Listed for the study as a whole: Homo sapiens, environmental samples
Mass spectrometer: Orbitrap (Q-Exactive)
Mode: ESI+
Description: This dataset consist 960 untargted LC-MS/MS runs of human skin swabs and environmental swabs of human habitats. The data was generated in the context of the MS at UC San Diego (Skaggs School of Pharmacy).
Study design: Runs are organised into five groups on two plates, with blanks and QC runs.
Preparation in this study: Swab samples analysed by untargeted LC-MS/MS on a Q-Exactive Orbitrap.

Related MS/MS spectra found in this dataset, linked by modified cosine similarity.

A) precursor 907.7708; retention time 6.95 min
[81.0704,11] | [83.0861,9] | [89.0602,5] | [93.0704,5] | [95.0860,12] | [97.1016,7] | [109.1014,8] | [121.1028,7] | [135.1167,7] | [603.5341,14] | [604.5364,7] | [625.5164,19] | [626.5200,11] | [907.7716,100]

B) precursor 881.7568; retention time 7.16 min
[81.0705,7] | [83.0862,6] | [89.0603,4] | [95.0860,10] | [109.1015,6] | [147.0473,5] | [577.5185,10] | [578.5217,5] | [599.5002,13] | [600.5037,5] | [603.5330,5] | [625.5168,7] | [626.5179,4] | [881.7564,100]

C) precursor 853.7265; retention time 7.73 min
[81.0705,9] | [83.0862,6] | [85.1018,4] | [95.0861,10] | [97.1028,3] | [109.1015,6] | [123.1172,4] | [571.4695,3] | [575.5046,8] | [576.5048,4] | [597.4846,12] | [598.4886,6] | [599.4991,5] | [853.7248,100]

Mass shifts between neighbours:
B to A: +26.0140, +C2H2
C to B: +28.0303, +C2H4

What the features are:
A: Level 3: C57H104O6 | [M+Na]+ | TG 54:3 or isomer. (triacylglycerol)
B: A -C2H2, so C55H102O6 as [M+Na]+; structure inferred from the neighbour only. Most simply C2H2 fewer, position undetermined.
C: Best ion formula, uncertain: C53H98NaO6+.
